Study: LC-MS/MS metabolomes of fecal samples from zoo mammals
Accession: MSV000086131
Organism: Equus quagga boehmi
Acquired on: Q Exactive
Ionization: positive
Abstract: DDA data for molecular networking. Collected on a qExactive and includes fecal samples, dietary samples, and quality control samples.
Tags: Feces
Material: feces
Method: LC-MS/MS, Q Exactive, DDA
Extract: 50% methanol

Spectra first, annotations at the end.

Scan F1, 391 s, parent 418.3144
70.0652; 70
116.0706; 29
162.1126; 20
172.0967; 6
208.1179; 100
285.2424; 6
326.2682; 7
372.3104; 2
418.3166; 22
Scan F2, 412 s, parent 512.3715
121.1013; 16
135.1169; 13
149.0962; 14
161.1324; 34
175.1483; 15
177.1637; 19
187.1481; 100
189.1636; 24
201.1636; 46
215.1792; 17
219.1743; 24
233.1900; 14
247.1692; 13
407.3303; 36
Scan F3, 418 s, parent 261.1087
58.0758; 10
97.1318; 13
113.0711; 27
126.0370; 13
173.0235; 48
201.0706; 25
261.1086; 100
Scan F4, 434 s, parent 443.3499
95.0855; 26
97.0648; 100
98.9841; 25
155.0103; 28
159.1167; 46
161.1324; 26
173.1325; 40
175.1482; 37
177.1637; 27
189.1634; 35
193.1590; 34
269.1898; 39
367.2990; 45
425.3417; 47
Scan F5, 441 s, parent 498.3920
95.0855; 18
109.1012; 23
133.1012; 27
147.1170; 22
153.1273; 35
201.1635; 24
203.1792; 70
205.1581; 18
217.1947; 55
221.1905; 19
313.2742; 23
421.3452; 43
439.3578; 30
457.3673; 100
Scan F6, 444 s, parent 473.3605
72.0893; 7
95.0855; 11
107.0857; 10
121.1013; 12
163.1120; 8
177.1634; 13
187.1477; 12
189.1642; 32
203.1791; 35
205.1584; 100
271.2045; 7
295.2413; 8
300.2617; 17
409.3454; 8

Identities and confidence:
F1 (418.3144): Level 4: C22H43NO6 | [M+H]+.
Peaks: 418.3166 C22H44NO6+ (precursor) | 326.2682 C19H36NO3+ (C3H8O3 lost) | 285.2424 C17H33O3+ | 208.1179 C8H18NO5+ | 172.0967 C8H14NO3+ | 162.1126 C7H16NO3+ | 116.0706 C5H10NO2+ | 70.0652 C4H8N+
F2 (512.3715): Composition C32H50NO4+; not identified further. Class: Prenol lipids.
Peaks: 407.3303 C29H43O+ | 247.1692 C16H23O2+ | 233.1900 C16H25O+ | 219.1743 C15H23O+ | 215.1792 C16H23+ | 201.1636 C15H21+ | 189.1636 C14H21+ | 187.1481 C14H19+ | 177.1637 C13H21+ | 175.1483 C13H19+ | 161.1324 C12H17+ | 149.0962 C10H13O+ | 135.1169 C10H15+ | 121.1013 C9H13+
F3 (261.1087): No annotation.
F4 (443.3499): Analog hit: 22-Hydoxy-2-hopen-1-one | CC(C)(O)C1CCC2(C)C1CCC1(C)C2CCC2C3(C)C(=O)C=CC(C)(C)C3CCC21C | [M+H]+ | delta +1.9793 | +O -CH2. (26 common, 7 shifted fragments) Likely C29H46O3, observed as [M+H]+. Treat the relationship as a lead only.
Peaks: 425.3417 C29H45O2+ (H2O lost) | 367.2990 C26H39O+ (C3H8O2 lost) | 193.1590 C13H21O+ | 189.1634 C14H21+ | 177.1637 C13H21+ | 175.1482 C13H19+ | 173.1325 C13H17+ | 161.1324 C12H17+ | 159.1167 C12H15+ | 97.0648 C6H9O+ | 95.0855 C7H11+
F5 (498.3920): Composition C32H52NO3+; not identified further. Class: Prenol lipids.
Peaks: 457.3673 C30H49O3+ (C2H3N lost) | 439.3578 C30H47O2+ (C2H5NO lost) | 421.3452 C30H45O+ (C2H7NO2 lost) | 313.2742 C19H37O3+ | 221.1905 C15H25O+ | 217.1947 C16H25+ | 205.1581 C14H21O+ | 203.1792 C15H23+ | 201.1635 C15H21+ | 153.1273 C10H17O+ | 147.1170 C11H15+ | 133.1012 C10H13+ | 109.1012 C8H13+ | 95.0855 C7H11+
F6 (473.3605): Composition C30H49O4+; not identified further.
Peaks: 409.3454 C29H45O+ (CH2O2 + H2O lost) | 295.2413 C22H31+ | 271.2045 C19H27O+ | 205.1584 C14H21O+ | 203.1791 C15H23+ | 189.1642 C14H21+ | 187.1477 C14H19+ | 177.1634 C13H21+ | 163.1120 C11H15O+ | 121.1013 C9H13+ | 107.0857 C8H11+ | 95.0855 C7H11+
